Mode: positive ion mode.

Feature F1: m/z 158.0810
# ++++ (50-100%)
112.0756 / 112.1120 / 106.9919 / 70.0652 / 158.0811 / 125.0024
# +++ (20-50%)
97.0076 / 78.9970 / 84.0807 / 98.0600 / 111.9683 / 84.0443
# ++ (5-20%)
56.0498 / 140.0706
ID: Ion formula C7H12NO3+; adduct and structure open. RT 1.0 min.
Peaks: m/z 158.0811 C7H12NO3+ (precursor); m/z 140.0706 C7H10NO2+; m/z 112.0756 C6H10NO+; m/z 98.0600 C5H8NO+; m/z 84.0807 C5H10N+; m/z 84.0443 C4H6NO+; m/z 70.0652 C4H8N+; m/z 56.0498 C3H6N+

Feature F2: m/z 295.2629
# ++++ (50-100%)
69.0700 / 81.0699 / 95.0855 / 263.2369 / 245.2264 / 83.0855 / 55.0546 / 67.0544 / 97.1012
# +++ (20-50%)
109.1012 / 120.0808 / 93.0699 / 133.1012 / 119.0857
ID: Unassigned. RT 1.2 min.

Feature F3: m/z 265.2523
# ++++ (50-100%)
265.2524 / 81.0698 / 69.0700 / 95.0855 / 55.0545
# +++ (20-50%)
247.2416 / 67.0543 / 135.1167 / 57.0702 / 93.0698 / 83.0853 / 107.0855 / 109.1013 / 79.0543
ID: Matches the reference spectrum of FA 18:1: C18H34O2, ion [M+H-H2O]+. (fatty acid). RT 1.8 min.
Peaks: m/z 265.2524 C18H33O+ (precursor); m/z 247.2416 C18H31+; m/z 135.1167 C10H15+; m/z 109.1013 C8H13+; m/z 107.0855 C8H11+; m/z 95.0855 C7H11+; m/z 93.0698 C7H9+; m/z 83.0853 C6H11+; m/z 81.0698 C6H9+; m/z 79.0543 C6H7+; m/z 69.0700 C5H9+; m/z 67.0543 C5H7+; m/z 57.0702 C4H9+; m/z 55.0545 C4H7+

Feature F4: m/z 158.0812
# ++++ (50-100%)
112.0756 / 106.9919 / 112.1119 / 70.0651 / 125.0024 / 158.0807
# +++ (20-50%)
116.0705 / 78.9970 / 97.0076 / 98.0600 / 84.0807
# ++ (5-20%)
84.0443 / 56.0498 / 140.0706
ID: Ion formula C7H12NO3+; adduct and structure open. RT 2.1 min.
Peaks: m/z 158.0807 C7H12NO3+ (precursor); m/z 140.0706 C7H10NO2+; m/z 116.0705 C5H10NO2+; m/z 112.0756 C6H10NO+; m/z 98.0600 C5H8NO+; m/z 84.0807 C5H10N+; m/z 84.0443 C4H6NO+; m/z 70.0651 C4H8N+; m/z 56.0498 C3H6N+

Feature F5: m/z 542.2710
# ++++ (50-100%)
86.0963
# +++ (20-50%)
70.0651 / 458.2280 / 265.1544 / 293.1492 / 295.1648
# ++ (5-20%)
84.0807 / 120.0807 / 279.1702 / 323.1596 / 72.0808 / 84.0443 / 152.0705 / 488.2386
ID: C25H40N3O10+; most likely C25H39N3O10 as [M+H]+. No structure assigned. RT 2.3 min.
Candidates for C25H39N3O10 [M+H]+, with the chance of each: CCC(C)C(NC(=O)C(NCC(=O)C(O)C(O)C(O)CO)C(C)O)C(=O)NC(Cc1ccccc1)C(=O)O (in silico): 0.17; other: 0.83
Peaks: m/z 488.2386 C25H34N3O7+; m/z 458.2280 C24H32N3O6+; m/z 323.1596 C16H23N2O5+; m/z 295.1648 C15H23N2O4+; m/z 293.1492 C15H21N2O4+; m/z 279.1702 C15H23N2O3+; m/z 265.1544 C14H21N2O3+; m/z 152.0705 C8H10NO2+; m/z 120.0807 C8H10N+; m/z 86.0963 C5H12N+; m/z 84.0807 C5H10N+; m/z 84.0443 C4H6NO+; m/z 72.0808 C4H10N+; m/z 70.0651 C4H8N+

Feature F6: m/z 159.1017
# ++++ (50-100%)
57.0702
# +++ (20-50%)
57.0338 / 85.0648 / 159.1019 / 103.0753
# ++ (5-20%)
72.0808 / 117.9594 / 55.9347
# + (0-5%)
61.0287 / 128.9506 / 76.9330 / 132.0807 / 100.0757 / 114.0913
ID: Ion formula C8H15O3+; adduct and structure open. RT 2.3 min.
Candidates, with the chance of each: 3-oxopropyl 3-methylbutanoate, CC(C)CC(=O)OCCC=O as [M+H]+: 0.18; 3-(3-methylbutyryl)-glycerol, CC(C)CC(=O)OCC(O)CO as [M+H-H2O]+: 0.07; pentanoic acid 2,3-dihydroxy-propyl ester, CCCCC(=O)OCC(O)CO as [M+H-H2O]+: 0.05; other: 0.70
Peaks: m/z 159.1019 C8H15O3+ (precursor); m/z 103.0753 C5H11O2+; m/z 85.0648 C5H9O+; m/z 61.0287 C2H5O2+; m/z 57.0702 C4H9+; m/z 57.0338 C3H5O+

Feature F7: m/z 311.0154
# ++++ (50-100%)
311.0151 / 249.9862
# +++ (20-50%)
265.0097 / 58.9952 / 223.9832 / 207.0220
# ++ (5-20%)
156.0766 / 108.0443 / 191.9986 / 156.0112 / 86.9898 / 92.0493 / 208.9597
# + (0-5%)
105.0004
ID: C12H11N2O4S2+; most likely C12H10N2O4S2 as [M+H]+. No structure assigned. Likely class: Carboxylic acids and derivatives. RT 2.5 min.
Candidates for C12H10N2O4S2 [M+H]+, with the chance of each: COc1ccc2nc(C3=NC(C(=O)O)CS3)sc2c1O (in silico): 0.11; COc1cc2sc(C3=NC(C(=O)O)CS3)nc2cc1O (in silico): 0.03; other: 0.86
Peaks: m/z 311.0151 C12H11N2O4S2+ (precursor); m/z 265.0097 C11H9N2O2S2+; m/z 249.9862 C10H6N2O2S2+•; m/z 223.9832 C9H6NO2S2+; m/z 207.0220 C9H7N2O2S+; m/z 156.0112 C6H6NO2S+; m/z 108.0443 C6H6NO+; m/z 105.0004 C3H5O2S+; m/z 92.0493 C6H6N+; m/z 86.9898 C3H3OS+; m/z 58.9952 C2H3S+

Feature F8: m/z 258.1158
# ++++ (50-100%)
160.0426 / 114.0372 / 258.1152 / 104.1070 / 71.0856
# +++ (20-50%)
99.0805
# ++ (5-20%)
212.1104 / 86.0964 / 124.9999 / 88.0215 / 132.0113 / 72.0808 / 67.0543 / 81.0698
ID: C12H20NO3S+; most likely C12H19NO3S as [M+H]+. No structure assigned. RT 2.5 min.
Candidates for C12H19NO3S [M+H]+, with the chance of each: 3-oxo-N-[(3S)-2-oxothiolan-3-yl]octanamide, CCCCCC(=O)CC(=O)NC1CCSC1=O: 0.12; CCCCC1C(=O)N2C1SC(C)(C)C2C(=O)O (in silico): 0.05; other: 0.83
Peaks: m/z 258.1152 C12H20NO3S+ (precursor); m/z 212.1104 C11H18NOS+; m/z 160.0426 C6H10NO2S+; m/z 132.0113 C4H6NO2S+; m/z 114.0372 C5H8NS+; m/z 104.1070 C5H14NO+; m/z 99.0805 C6H11O+; m/z 88.0215 C3H6NS+; m/z 86.0964 C5H12N+; m/z 81.0698 C6H9+; m/z 72.0808 C4H10N+; m/z 71.0856 C5H11+; m/z 67.0543 C5H7+

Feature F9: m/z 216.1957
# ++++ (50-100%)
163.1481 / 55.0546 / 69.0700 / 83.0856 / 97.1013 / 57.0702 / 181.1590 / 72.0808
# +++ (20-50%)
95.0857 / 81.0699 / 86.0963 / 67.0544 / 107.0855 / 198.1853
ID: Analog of 12-Hydroxy lauric acid (O=C(O)CCCCCCCCCCCO); mass difference -0.9840, +HN -O. Likely C12H25NO2, observed as [M+H]+. Likely change: O replaced by NH (such as acid to amide). The scaffold is a hypothesis. RT 2.6 min.
Peaks: m/z 198.1853 C12H24NO+; m/z 181.1590 C12H21O+; m/z 163.1481 C12H19+; m/z 107.0855 C8H11+; m/z 97.1013 C7H13+; m/z 95.0857 C7H11+; m/z 83.0856 C6H11+; m/z 81.0699 C6H9+; m/z 72.0808 C4H10N+; m/z 69.0700 C5H9+; m/z 67.0544 C5H7+; m/z 57.0702 C4H9+; m/z 55.0546 C4H7+

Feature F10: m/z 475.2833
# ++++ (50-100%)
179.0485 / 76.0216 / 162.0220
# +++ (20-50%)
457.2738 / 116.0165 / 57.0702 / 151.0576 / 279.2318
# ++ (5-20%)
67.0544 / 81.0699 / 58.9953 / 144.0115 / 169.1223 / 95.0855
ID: Tentative composition C23H43N2O6S+. RT 2.6 min.
Peaks: m/z 457.2738 C23H41N2O5S+; m/z 279.2318 C18H31O2+; m/z 169.1223 C10H17O2+; m/z 162.0220 C5H8NO3S+; m/z 151.0576 C9H11S+; m/z 144.0115 C5H6NO2S+; m/z 116.0165 C4H6NOS+; m/z 95.0855 C7H11+; m/z 81.0699 C6H9+; m/z 76.0216 C2H6NS+; m/z 67.0544 C5H7+; m/z 58.9953 C2H3S+; m/z 57.0702 C4H9+

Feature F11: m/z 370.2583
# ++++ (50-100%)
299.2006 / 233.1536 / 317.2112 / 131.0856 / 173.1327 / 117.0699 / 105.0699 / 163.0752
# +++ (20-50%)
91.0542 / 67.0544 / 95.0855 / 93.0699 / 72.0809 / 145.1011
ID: Ion formula C20H36NO5+; adduct and structure open. Likely class: Fatty Acyls. RT 2.6 min.
Peaks: m/z 317.2112 C20H29O3+; m/z 299.2006 C20H27O2+; m/z 173.1327 C13H17+; m/z 163.0752 C10H11O2+; m/z 145.1011 C11H13+; m/z 131.0856 C10H11+; m/z 117.0699 C9H9+; m/z 105.0699 C8H9+; m/z 95.0855 C7H11+; m/z 93.0699 C7H9+; m/z 91.0542 C7H7+; m/z 67.0544 C5H7+

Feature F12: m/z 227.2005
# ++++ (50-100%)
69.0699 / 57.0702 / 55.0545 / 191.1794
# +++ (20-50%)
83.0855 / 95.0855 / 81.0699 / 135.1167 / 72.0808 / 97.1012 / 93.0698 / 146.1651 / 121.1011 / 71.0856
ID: Ion formula C14H27O2+; adduct and structure open. RT 2.8 min.
Peaks: m/z 191.1794 C14H23+; m/z 121.1011 C9H13+; m/z 97.1012 C7H13+; m/z 95.0855 C7H11+; m/z 93.0698 C7H9+; m/z 83.0855 C6H11+; m/z 81.0699 C6H9+; m/z 71.0856 C5H11+; m/z 69.0699 C5H9+; m/z 57.0702 C4H9+; m/z 55.0545 C4H7+

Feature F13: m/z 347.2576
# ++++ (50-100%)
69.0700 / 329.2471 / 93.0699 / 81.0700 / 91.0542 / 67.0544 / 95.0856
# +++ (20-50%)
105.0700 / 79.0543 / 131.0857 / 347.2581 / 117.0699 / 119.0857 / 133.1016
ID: Ion formula C22H35O3+; adduct and structure open. RT 2.8 min.
Peaks: m/z 347.2581 C22H35O3+ (precursor); m/z 329.2471 C22H33O2+; m/z 133.1016 C10H13+; m/z 131.0857 C10H11+; m/z 119.0857 C9H11+; m/z 117.0699 C9H9+; m/z 105.0700 C8H9+; m/z 95.0856 C7H11+; m/z 93.0699 C7H9+; m/z 91.0542 C7H7+; m/z 81.0700 C6H9+; m/z 79.0543 C6H7+; m/z 69.0700 C5H9+; m/z 67.0544 C5H7+

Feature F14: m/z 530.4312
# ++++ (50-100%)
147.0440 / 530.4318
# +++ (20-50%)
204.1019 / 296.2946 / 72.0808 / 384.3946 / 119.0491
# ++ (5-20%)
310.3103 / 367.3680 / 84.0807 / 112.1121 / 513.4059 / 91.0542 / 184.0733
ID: C32H56N3O3+; most likely C32H55N3O3 as [M+H]+. No structure assigned. RT 2.8 min.
Candidates for C32H55N3O3 [M+H]+, with the chance of each: CCCCCCCCCCCCCCCC(=O)NCCCCN(CCCN)C(=O)C=Cc1ccc(O)cc1 (in silico): 0.12; other: 0.88
Peaks: m/z 530.4318 C32H56N3O3+ (precursor); m/z 513.4059 C32H53N2O3+; m/z 384.3946 C23H50N3O+; m/z 367.3680 C23H47N2O+; m/z 310.3103 C20H40NO+; m/z 296.2946 C19H38NO+; m/z 204.1019 C12H14NO2+; m/z 147.0440 C9H7O2+; m/z 119.0491 C8H7O+; m/z 112.1121 C7H14N+; m/z 91.0542 C7H7+; m/z 84.0807 C5H10N+; m/z 72.0808 C4H10N+

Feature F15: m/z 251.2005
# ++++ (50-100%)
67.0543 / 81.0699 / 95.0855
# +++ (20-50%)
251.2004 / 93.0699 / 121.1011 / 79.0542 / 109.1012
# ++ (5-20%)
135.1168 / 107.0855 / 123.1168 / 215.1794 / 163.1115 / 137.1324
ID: Ion formula C16H27O2+; adduct and structure open. Likely class: Fatty Acyls. RT 2.9 min.
Peaks: m/z 251.2004 C16H27O2+ (precursor); m/z 215.1794 C16H23+; m/z 163.1115 C11H15O+; m/z 137.1324 C10H17+; m/z 135.1168 C10H15+; m/z 123.1168 C9H15+; m/z 121.1011 C9H13+; m/z 109.1012 C8H13+; m/z 107.0855 C8H11+; m/z 95.0855 C7H11+; m/z 93.0699 C7H9+; m/z 81.0699 C6H9+; m/z 79.0542 C6H7+; m/z 67.0543 C5H7+

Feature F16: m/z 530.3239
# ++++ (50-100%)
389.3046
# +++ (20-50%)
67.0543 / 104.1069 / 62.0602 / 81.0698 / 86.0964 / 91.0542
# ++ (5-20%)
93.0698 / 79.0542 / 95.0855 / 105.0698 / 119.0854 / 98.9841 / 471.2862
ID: Ion formula C27H49NO7P+; adduct and structure open. RT 3.0 min.
Peaks: m/z 471.2862 C25H44O6P+; m/z 389.3046 C25H41O3+; m/z 119.0854 C9H11+; m/z 105.0698 C8H9+; m/z 104.1069 C5H14NO+; m/z 98.9841 H4O4P+; m/z 95.0855 C7H11+; m/z 93.0698 C7H9+; m/z 91.0542 C7H7+; m/z 86.0964 C5H12N+; m/z 81.0698 C6H9+; m/z 79.0542 C6H7+; m/z 67.0543 C5H7+; m/z 62.0602 C2H8NO+

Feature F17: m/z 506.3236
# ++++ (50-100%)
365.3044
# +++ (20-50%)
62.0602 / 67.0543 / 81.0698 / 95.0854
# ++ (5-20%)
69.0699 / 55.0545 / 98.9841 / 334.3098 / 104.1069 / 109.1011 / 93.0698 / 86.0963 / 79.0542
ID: Fragments are those of a lysophosphatidylethanolamine. Mass fits LPE 20:2, C25H48NO7P, as [M+H]+. RT 3.0 min.
Peaks: m/z 365.3044 C23H41O3+; m/z 334.3098 C22H40NO+; m/z 109.1011 C8H13+; m/z 98.9841 H4O4P+; m/z 95.0854 C7H11+; m/z 93.0698 C7H9+; m/z 81.0698 C6H9+; m/z 79.0542 C6H7+; m/z 69.0699 C5H9+; m/z 67.0543 C5H7+; m/z 62.0602 C2H8NO+; m/z 55.0545 C4H7+

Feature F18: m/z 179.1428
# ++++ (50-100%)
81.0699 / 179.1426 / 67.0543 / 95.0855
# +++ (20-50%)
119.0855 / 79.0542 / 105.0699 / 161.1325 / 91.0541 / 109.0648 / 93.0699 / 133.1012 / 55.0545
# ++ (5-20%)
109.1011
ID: Ion formula C12H19O+; adduct and structure open. RT 3.0 min.
Peaks: m/z 179.1426 C12H19O+ (precursor); m/z 161.1325 C12H17+; m/z 133.1012 C10H13+; m/z 119.0855 C9H11+; m/z 109.1011 C8H13+; m/z 109.0648 C7H9O+; m/z 105.0699 C8H9+; m/z 95.0855 C7H11+; m/z 93.0699 C7H9+; m/z 91.0541 C7H7+; m/z 81.0699 C6H9+; m/z 79.0542 C6H7+; m/z 67.0543 C5H7+; m/z 55.0545 C4H7+

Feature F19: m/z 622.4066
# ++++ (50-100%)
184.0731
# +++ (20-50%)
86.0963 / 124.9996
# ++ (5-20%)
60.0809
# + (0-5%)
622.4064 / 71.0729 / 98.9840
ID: C31H61NO9P+; most likely C31H61NO9P as [M]+. No structure assigned. Likely class: Glycerophospholipids. RT 3.1 min.
Peaks: m/z 622.4064 C31H61NO9P+ (precursor); m/z 184.0731 C5H15NO4P+; m/z 124.9996 C2H6O4P+; m/z 86.0963 C5H12N+; m/z 60.0809 C3H10N+

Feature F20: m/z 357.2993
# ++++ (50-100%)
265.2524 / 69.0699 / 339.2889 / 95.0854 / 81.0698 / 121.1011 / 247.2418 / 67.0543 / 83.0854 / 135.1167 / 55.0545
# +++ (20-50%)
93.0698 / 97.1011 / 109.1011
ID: [M+H]+ of MG 18:1, C21H40O4. RT 3.2 min.
Peaks: m/z 339.2889 C21H39O3+; m/z 265.2524 C18H33O+; m/z 247.2418 C18H31+; m/z 135.1167 C10H15+; m/z 121.1011 C9H13+; m/z 109.1011 C8H13+; m/z 97.1011 C7H13+; m/z 95.0854 C7H11+; m/z 93.0698 C7H9+; m/z 83.0854 C6H11+; m/z 81.0698 C6H9+; m/z 69.0699 C5H9+; m/z 67.0543 C5H7+; m/z 55.0545 C4H7+

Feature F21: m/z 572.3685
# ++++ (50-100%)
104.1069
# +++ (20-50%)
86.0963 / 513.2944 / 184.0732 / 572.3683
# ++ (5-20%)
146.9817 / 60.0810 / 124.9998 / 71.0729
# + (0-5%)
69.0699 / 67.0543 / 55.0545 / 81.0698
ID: [M+H]+ of LPC 22:4, C30H54NO7P. RT 3.3 min.
Peaks: m/z 572.3683 C30H55NO7P+ (precursor); m/z 184.0732 C5H15NO4P+; m/z 124.9998 C2H6O4P+; m/z 104.1069 C5H14NO+; m/z 86.0963 C5H12N+; m/z 60.0810 C3H10N+

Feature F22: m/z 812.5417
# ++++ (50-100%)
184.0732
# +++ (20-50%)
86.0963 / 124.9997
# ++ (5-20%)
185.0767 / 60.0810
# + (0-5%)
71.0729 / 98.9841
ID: Ion formula C44H79NO10P+; adduct and structure open. Likely class: Glycerophospholipids. RT 3.3 min.
Peaks: m/z 184.0732 C5H15NO4P+; m/z 124.9997 C2H6O4P+; m/z 98.9841 H4O4P+; m/z 86.0963 C5H12N+; m/z 60.0810 C3H10N+

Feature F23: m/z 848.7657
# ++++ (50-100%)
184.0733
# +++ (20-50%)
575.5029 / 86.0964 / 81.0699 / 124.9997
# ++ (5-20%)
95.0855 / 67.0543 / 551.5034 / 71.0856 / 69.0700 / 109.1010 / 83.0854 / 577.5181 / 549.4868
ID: The ion is best explained as C53H102NO6+. RT 3.9 min.
Peaks: m/z 577.5181 C37H69O4+; m/z 575.5029 C37H67O4+; m/z 551.5034 C35H67O4+; m/z 549.4868 C35H65O4+; m/z 184.0733 C9H12O4+•; m/z 109.1010 C8H13+; m/z 95.0855 C7H11+; m/z 86.0964 C5H12N+; m/z 83.0854 C6H11+; m/z 81.0699 C6H9+; m/z 71.0856 C5H11+; m/z 69.0700 C5H9+; m/z 67.0543 C5H7+

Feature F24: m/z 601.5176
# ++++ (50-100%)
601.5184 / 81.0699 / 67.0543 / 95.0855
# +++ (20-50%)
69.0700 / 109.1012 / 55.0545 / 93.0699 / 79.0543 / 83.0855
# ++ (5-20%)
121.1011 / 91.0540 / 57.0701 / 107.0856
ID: C39H69O4+; most likely C39H70O5 as [M+H-H2O]+. No structure assigned. Likely class: Glycerolipids. RT 4.7 min.
Peaks: m/z 601.5184 C39H69O4+ (precursor); m/z 121.1011 C9H13+; m/z 109.1012 C8H13+; m/z 107.0856 C8H11+; m/z 95.0855 C7H11+; m/z 93.0699 C7H9+; m/z 91.0540 C7H7+; m/z 83.0855 C6H11+; m/z 81.0699 C6H9+; m/z 79.0543 C6H7+; m/z 69.0700 C5H9+; m/z 67.0543 C5H7+; m/z 57.0701 C4H9+; m/z 55.0545 C4H7+

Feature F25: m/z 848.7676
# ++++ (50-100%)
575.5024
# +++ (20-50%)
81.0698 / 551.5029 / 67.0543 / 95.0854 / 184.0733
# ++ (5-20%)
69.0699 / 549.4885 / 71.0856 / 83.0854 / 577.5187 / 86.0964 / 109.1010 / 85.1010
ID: Ion formula C53H102NO6+; adduct and structure open. Likely class: Glycerolipids. RT 4.8 min.
Peaks: m/z 577.5187 C37H69O4+; m/z 575.5024 C37H67O4+; m/z 551.5029 C35H67O4+; m/z 549.4885 C35H65O4+; m/z 184.0733 C9H12O4+•; m/z 109.1010 C8H13+; m/z 95.0854 C7H11+; m/z 85.1010 C6H13+; m/z 83.0854 C6H11+; m/z 81.0698 C6H9+; m/z 71.0856 C5H11+; m/z 69.0699 C5H9+; m/z 67.0543 C5H7+

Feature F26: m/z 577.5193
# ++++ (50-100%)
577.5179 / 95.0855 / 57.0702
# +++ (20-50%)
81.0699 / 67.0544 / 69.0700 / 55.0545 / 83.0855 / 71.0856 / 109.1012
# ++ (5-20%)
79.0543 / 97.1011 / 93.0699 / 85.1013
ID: Ion formula C37H69O4+; adduct and structure open. Likely class: Glycerolipids. RT 5.0 min.
Peaks: m/z 577.5179 C37H69O4+ (precursor); m/z 109.1012 C8H13+; m/z 97.1011 C7H13+; m/z 95.0855 C7H11+; m/z 93.0699 C7H9+; m/z 85.1013 C6H13+; m/z 83.0855 C6H11+; m/z 81.0699 C6H9+; m/z 79.0543 C6H7+; m/z 71.0856 C5H11+; m/z 69.0700 C5H9+; m/z 67.0544 C5H7+; m/z 57.0702 C4H9+; m/z 55.0545 C4H7+

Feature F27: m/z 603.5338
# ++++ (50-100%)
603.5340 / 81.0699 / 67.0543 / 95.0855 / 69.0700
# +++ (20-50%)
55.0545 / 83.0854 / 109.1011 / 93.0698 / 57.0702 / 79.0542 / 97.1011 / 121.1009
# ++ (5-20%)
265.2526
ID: Ion formula C39H71O4+; adduct and structure open. Likely class: Glycerolipids. RT 5.1 min.
Peaks: m/z 603.5340 C39H71O4+ (precursor); m/z 265.2526 C18H33O+; m/z 121.1009 C9H13+; m/z 109.1011 C8H13+; m/z 97.1011 C7H13+; m/z 95.0855 C7H11+; m/z 93.0698 C7H9+; m/z 83.0854 C6H11+; m/z 81.0699 C6H9+; m/z 79.0542 C6H7+; m/z 69.0700 C5H9+; m/z 67.0543 C5H7+; m/z 57.0702 C4H9+; m/z 55.0545 C4H7+

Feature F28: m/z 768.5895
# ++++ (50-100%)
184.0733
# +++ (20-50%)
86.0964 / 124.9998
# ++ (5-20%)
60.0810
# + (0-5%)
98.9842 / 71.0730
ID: Ion formula C44H83NO7P+; adduct and structure open. RT 5.6 min.
Peaks: m/z 184.0733 C5H15NO4P+; m/z 124.9998 C2H6O4P+; m/z 98.9842 H4O4P+; m/z 86.0964 C5H12N+; m/z 60.0810 C3H10N+

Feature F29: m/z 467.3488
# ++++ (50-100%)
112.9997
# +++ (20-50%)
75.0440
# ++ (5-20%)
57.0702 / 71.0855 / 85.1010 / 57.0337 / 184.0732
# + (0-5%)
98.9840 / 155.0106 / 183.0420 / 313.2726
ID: C24H52O6P+; most likely C24H51O6P as [M+H]+. No structure assigned. RT 5.7 min.
Candidates for C24H51O6P [M+H]+, with the chance of each: CCCCCCCCCCCCCCCCCCCCOCC(O)COP(=O)(O)OC (in silico): 0.16; COP(=O)(O)OCC(O)COCCC(C)CCCC(C)CCCC(C)CCCC(C)C (in silico): 0.06; other: 0.78
Peaks: m/z 112.9997 CH6O4P+; m/z 98.9840 H4O4P+; m/z 85.1010 C6H13+; m/z 75.0440 C3H7O2+; m/z 71.0855 C5H11+; m/z 57.0702 C4H9+; m/z 57.0337 C3H5O+

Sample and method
Source: Mus musculus
Mass spectrometer: Q Exactive
Method: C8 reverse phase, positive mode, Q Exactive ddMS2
Setting: ileum
Distance from anus: 15 cm
Treatment: uninfected control
Material: small intestine tissue
Health: healthy
Time: 12 days post infection
Study: Mice GIMap Small-Intestine Positive
Repository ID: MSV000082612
